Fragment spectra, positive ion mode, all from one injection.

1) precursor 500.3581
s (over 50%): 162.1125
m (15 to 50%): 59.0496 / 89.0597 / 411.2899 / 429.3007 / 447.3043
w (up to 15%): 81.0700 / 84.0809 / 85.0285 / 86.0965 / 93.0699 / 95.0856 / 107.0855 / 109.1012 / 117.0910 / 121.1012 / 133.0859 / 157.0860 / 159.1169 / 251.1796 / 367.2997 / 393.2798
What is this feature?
The ion is C27H50NO7+. Eluted at 4.4 min.
Peak formulas, by exact mass: 429.3007: C27H41O4+ (loss of H9NO3); 411.2899: C27H39O3+ (loss of H11NO4); 367.2997: C26H39O+; 251.1796: C19H23+; 162.1125: C7H16NO3+; 159.1169: C12H15+; 157.0860: C8H13O3+; 121.1012: C9H13+; 117.0910: C6H13O2+; 109.1012: C8H13+; 107.0855: C8H11+; 95.0856: C7H11+; 93.0699: C7H9+; 86.0965: C5H12N+; 85.0285: C4H5O2+; 84.0809: C5H10N+; 81.0700: C6H9+; 59.0496: C3H7O+

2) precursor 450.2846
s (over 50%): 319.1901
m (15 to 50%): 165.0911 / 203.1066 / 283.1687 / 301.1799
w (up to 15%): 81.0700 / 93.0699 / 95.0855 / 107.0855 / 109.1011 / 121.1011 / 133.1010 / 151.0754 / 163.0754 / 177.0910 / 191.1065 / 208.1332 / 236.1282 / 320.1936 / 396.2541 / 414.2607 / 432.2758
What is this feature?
The ion is C25H40NO6+. Eluted at 4.6 min.
Peak formulas, by exact mass: 432.2758: C25H38NO5+ (loss of H2O); 396.2541: C25H34NO3+ (loss of 3 H2O); 319.1901: C19H27O4+; 301.1799: C19H25O3+; 236.1282: C13H18NO3+; 208.1332: C12H18NO2+; 203.1066: C13H15O2+; 191.1065: C12H15O2+; 177.0910: C11H13O2+; 165.0911: C10H13O2+; 163.0754: C10H11O2+; 151.0754: C9H11O2+; 121.1011: C9H13+; 109.1011: C8H13+; 107.0855: C8H11+; 95.0855: C7H11+; 93.0699: C7H9+; 81.0700: C6H9+

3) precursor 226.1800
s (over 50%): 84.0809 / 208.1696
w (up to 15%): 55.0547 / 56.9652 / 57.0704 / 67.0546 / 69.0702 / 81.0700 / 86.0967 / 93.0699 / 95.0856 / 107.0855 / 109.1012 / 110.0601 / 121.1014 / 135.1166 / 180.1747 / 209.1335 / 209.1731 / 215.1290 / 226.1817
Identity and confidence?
The ion is C13H24NO2+. Eluted at 4.6 min.
Peak formulas, by exact mass: 226.1817: precursor; 208.1696: C13H22NO+ (loss of H2O); 180.1747: C12H22N+ (loss of CH2O2); 109.1012: C8H13+; 107.0855: C8H11+; 95.0856: C7H11+; 93.0699: C7H9+; 81.0700: C6H9+; 69.0702: C5H9+; 55.0547: C4H7+

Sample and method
Sample origin: Homo sapiens
MS platform: Q Exactive
Study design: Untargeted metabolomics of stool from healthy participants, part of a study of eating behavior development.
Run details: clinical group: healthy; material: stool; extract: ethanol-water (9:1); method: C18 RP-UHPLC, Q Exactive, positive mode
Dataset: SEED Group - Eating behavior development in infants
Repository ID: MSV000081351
